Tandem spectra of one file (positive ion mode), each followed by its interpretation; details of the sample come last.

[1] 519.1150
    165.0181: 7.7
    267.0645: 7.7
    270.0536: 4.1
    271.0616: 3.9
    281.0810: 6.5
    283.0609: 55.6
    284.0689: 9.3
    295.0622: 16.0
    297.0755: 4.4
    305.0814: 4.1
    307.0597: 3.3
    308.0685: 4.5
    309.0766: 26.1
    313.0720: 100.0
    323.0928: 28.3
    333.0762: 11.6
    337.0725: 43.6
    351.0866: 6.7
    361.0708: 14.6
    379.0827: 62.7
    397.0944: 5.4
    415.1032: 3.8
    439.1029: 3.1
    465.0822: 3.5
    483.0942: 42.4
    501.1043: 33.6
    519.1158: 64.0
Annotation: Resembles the [M+H-H2O]+ spectrum of Eriodictyol-7-O-glucoside (O=C1CC(c2ccc(O)c(O)c2)Oc2cc(OC3OC(CO)C(O)C(O)C3O)cc(O)c21, m/z 433.1129); the precursor differs by +C3H2O3. Ion formula C24H23O13+. The formula is firmer than the structure. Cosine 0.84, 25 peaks.
Assigned peaks: 165.0181 C8H5O4+; 267.0645 C16H11O4+; 271.0616 C15H11O5+; 281.0810 C17H13O4+; 283.0609 C16H11O5+; 295.0622 C17H11O5+; 297.0755 C17H13O5+; 305.0814 C19H13O4+; 309.0766 C18H13O5+; 313.0720 C17H13O6+; 323.0928 C19H15O5+; 333.0762 C20H13O5+; 337.0725 C19H13O6+; 361.0708 C21H13O6+; 379.0827 C21H15O7+; 397.0944 C21H17O8+; 415.1032 C21H19O9+; 465.0822 C24H17O10+ (3 H2O lost); 483.0942 C24H19O11+ (2 H2O lost); 501.1043 C24H21O12+ (H2O lost); 519.1158 precursor

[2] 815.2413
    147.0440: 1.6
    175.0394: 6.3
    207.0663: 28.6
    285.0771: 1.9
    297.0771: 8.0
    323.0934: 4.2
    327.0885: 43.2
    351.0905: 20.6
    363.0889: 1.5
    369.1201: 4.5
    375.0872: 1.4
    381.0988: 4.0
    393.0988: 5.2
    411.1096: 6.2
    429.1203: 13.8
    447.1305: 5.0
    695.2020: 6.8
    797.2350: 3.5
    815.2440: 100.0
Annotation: Likely formula C39H42O19 ([M+H]+, ion C39H43O19+).
Assigned peaks: 175.0394 C10H7O3+; 207.0663 C11H11O4+; 285.0771 C16H13O5+; 297.0771 C17H13O5+; 323.0934 C19H15O5+; 327.0885 C18H15O6+; 369.1201 C17H21O9+; 381.0988 C21H17O7+; 393.0988 C22H17O7+; 411.1096 C22H19O8+; 429.1203 C22H21O9+; 447.1305 C22H23O10+; 695.2020 C35H35O15+; 815.2440 precursor
Structure candidates for C39H42O19 [M+H]+, most likely first: Spinosin 6'''-(E)-sinapoyl ester, COc1cc(C=CC(=O)OCC2OC(OC3C(c4c(OC)cc5oc(-c6ccc(O)cc6)cc(=O)c5c4O)OC(CO)C(O)C3O)C(O)C(O)C2O)cc(OC)c1O (24%); not listed (76%)

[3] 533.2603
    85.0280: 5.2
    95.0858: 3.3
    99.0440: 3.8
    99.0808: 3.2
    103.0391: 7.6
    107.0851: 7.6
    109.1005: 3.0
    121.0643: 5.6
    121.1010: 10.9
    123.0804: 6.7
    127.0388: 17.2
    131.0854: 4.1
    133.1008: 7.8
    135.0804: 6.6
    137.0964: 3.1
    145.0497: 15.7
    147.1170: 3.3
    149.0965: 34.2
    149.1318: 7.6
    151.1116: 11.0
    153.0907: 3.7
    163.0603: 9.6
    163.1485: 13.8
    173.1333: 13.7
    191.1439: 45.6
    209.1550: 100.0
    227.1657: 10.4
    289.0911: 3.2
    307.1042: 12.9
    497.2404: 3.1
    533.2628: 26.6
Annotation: Likely formula C25H40O12 ([M+H]+, ion C25H41O12+).
Assigned peaks: 85.0280 C4H5O2+; 103.0391 C4H7O3+; 107.0851 C8H11+; 121.0643 C8H9O+; 121.1010 C9H13+; 123.0804 C8H11O+; 127.0388 C6H7O3+; 131.0854 C10H11+; 133.1008 C10H13+; 135.0804 C9H11O+; 145.0497 C6H9O4+; 149.0965 C10H13O+; 149.1318 C11H17+; 151.1116 C10H15O+; 163.0603 C6H11O5+; 163.1485 C12H19+; 173.1333 C13H17+; 191.1439 C13H19O+; 209.1550 C13H21O2+; 227.1657 C13H23O3+; 307.1042 C12H19O9+; 533.2628 precursor

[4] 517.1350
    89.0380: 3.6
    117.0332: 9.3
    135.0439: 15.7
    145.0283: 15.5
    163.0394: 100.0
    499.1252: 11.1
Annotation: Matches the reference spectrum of Isochlorogenic acid A. Formula C25H24O12, ion [M+H]+, structure O=C(C=Cc1ccc(O)c(O)c1)OC1CC(O)(C(=O)O)CC(OC(=O)C=Cc2ccc(O)c(O)c2)C1O. The spectrum does not separate it from 1,4-Dicaffeoylquinic acid (O=C(C=Cc1ccc(O)c(O)c1)OC1C(O)CC(OC(=O)C=Cc2ccc(O)c(O)c2)(C(=O)O)CC1O).
Assigned peaks: 89.0380 C7H5+; 117.0332 C8H5O+; 135.0439 C8H7O2+; 145.0283 C9H5O2+; 163.0394 C9H7O3+; 499.1252 C25H23O11+ (H2O lost)

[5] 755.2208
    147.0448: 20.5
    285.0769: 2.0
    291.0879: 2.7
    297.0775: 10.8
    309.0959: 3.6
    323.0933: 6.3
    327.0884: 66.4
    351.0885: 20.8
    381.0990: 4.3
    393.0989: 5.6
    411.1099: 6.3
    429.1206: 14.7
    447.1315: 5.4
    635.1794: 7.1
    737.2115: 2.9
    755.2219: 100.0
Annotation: Likely formula C37H38O17 ([M+H]+, ion C37H39O17+).
Assigned peaks: 147.0448 C9H7O2+; 291.0879 C15H15O6+; 297.0775 C17H13O5+; 309.0959 C15H17O7+; 323.0933 C19H15O5+; 327.0884 C18H15O6+; 351.0885 C20H15O6+; 381.0990 C21H17O7+; 393.0989 C22H17O7+; 411.1099 C22H19O8+; 429.1206 C22H21O9+; 447.1315 C22H23O10+; 635.1794 C33H31O13+; 737.2115 C37H37O16+ (H2O lost); 755.2219 precursor
Structure candidates for C37H38O17 [M+H]+, most likely first: COc1cc2oc(-c3ccc(O)cc3)cc(=O)c2c(O)c1C1OC(CO)C(O)C(O)C1OC1OC(COC(=O)C=Cc2ccc(O)cc2)C(O)C(O)C1O (18%); not listed (82%)

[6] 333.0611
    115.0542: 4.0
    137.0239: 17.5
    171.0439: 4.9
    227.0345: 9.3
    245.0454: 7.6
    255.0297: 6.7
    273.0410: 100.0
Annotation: Ion formula C16H13O8+; adduct and structure open.
Assigned peaks: 137.0239 C7H5O3+; 171.0439 C11H7O2+; 227.0345 C13H7O4+; 245.0454 C13H9O5+ (C3H4O3 lost); 273.0410 C14H9O6+ (C2H4O2 lost)

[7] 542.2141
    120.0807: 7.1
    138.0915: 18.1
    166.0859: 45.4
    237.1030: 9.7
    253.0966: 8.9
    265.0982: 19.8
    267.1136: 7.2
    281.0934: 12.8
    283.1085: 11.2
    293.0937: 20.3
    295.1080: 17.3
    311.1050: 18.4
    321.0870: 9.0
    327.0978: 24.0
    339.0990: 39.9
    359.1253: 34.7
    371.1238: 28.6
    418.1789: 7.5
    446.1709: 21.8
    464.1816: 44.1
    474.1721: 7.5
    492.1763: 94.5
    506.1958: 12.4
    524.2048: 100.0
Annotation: Likely formula C27H31N3O9 ([M+H]+, ion C27H32N3O9+).
Assigned peaks: 120.0807 C8H10N+; 138.0915 C8H12NO+; 166.0859 C9H12NO2+; 237.1030 C15H13N2O+; 253.0966 C15H13N2O2+; 265.0982 C16H13N2O2+; 267.1136 C16H15N2O2+; 281.0934 C16H13N2O3+; 283.1085 C16H15N2O3+; 293.0937 C17H13N2O3+; 295.1080 C17H15N2O3+; 321.0870 C18H13N2O4+; 327.0978 C17H15N2O5+; 339.0990 C18H15N2O5+; 359.1253 C18H19N2O6+; 371.1238 C19H19N2O6+; 446.1709 C25H24N3O5+ (C2H8O4 lost); 464.1816 C25H26N3O6+ (C2H6O3 lost); 492.1763 C26H26N3O7+ (CH6O2 lost); 506.1958 C27H28N3O7+ (2 H2O lost); 524.2048 C27H30N3O8+ (H2O lost)

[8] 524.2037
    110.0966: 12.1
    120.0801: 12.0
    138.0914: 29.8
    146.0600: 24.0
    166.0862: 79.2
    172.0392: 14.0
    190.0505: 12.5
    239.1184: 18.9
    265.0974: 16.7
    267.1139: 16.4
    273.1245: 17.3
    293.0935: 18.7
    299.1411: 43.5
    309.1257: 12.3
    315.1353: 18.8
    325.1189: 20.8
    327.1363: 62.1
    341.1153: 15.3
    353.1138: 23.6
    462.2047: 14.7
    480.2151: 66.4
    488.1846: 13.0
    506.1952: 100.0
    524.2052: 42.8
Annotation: Ion formula C27H30N3O8+; adduct and structure open. This ion alone may not settle the call.
Assigned peaks: 110.0966 C7H12N+; 120.0801 C8H10N+; 138.0914 C8H12NO+; 146.0600 C9H8NO+; 166.0862 C9H12NO2+; 172.0392 C10H6NO2+; 190.0505 C10H8NO3+; 239.1184 C15H15N2O+; 265.0974 C16H13N2O2+; 267.1139 C16H15N2O2+; 273.1245 C15H17N2O3+; 293.0935 C17H13N2O3+; 299.1411 C17H19N2O3+; 309.1257 C21H15N3+•; 315.1353 C17H19N2O4+; 325.1189 C18H17N2O4+; 327.1363 C18H19N2O4+; 341.1153 C18H17N2O5+; 353.1138 C19H17N2O5+; 462.2047 C26H28N3O5+ (CH2O3 lost); 480.2151 C26H30N3O6+ (CO2 lost); 488.1846 C27H26N3O6+ (2 H2O lost); 506.1952 C27H28N3O7+ (H2O lost); 524.2052 precursor

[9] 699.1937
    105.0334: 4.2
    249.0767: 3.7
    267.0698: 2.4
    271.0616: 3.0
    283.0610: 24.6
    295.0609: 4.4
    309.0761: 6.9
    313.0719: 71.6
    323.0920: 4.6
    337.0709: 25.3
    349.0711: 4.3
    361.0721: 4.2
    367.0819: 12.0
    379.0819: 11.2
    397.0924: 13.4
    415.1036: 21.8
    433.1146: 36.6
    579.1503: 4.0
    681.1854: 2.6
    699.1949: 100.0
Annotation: Likely formula C34H34O16 ([M+H]+, ion C34H35O16+). Likely class: Flavonoids.
Assigned peaks: 105.0334 C7H5O+; 249.0767 C13H13O5+; 271.0616 C15H11O5+; 283.0610 C16H11O5+; 295.0609 C17H11O5+; 309.0761 C18H13O5+; 313.0719 C17H13O6+; 323.0920 C19H15O5+; 337.0709 C19H13O6+; 349.0711 C20H13O6+; 361.0721 C21H13O6+; 367.0819 C20H15O7+; 379.0819 C21H15O7+; 397.0924 C21H17O8+; 415.1036 C21H19O9+; 433.1146 C21H21O10+; 579.1503 C30H27O12+; 699.1949 precursor
Structure candidates for C34H34O16 [M+H]+, most likely first: O=C(OCC1OC(OC2C(c3c(O)cc4oc(-c5ccc(O)cc5)cc(=O)c4c3O)OC(CO)C(O)C2O)C(O)C(O)C1O)c1ccccc1 (in silico) (12%); O=C(OCC1OC(Oc2cc3oc(-c4ccc(O)cc4)cc(=O)c3c(O)c2C2OC(CO)C(O)C(O)C2O)C(O)C(O)C1O)c1ccccc1 (in silico) (5%); not listed (83%)

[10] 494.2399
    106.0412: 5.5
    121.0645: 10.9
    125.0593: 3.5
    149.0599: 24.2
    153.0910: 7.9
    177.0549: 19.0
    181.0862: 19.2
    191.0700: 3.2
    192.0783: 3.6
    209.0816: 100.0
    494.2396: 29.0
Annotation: Likely formula C25H32O9 ([M+NH4]+, ion C25H36NO9+).
Assigned peaks: 121.0645 C8H9O+; 149.0599 C9H9O2+; 153.0910 C9H13O2+; 177.0549 C10H9O3+; 181.0862 C10H13O3+; 209.0816 C11H13O4+; 494.2396 precursor
Structure candidates for C25H32O9 [M+NH4]+, most likely first: COc1cc(C(OC(C)=O)C(C)Oc2c(OC)cc(C=CCO)cc2OC)cc(OC)c1OC (12%); not listed (88%)

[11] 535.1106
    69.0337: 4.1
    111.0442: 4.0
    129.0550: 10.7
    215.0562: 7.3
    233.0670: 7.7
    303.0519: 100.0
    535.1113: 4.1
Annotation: Ion formula C24H23O14+; adduct and structure open. Likely class: Flavonoids.
Assigned peaks: 69.0337 C4H5O+; 111.0442 C6H7O2+; 129.0550 C6H9O3+; 215.0562 C9H11O6+; 233.0670 C9H13O7+; 303.0519 C15H11O7+; 535.1113 precursor

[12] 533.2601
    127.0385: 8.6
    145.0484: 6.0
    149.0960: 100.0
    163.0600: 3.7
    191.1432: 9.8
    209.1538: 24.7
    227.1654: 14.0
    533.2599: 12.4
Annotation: Ion formula C25H41O12+; adduct and structure open.
Assigned peaks: 127.0385 C6H7O3+; 149.0960 C10H13O+; 191.1432 C13H19O+; 209.1538 C13H21O2+; 227.1654 C13H23O3+; 533.2599 precursor
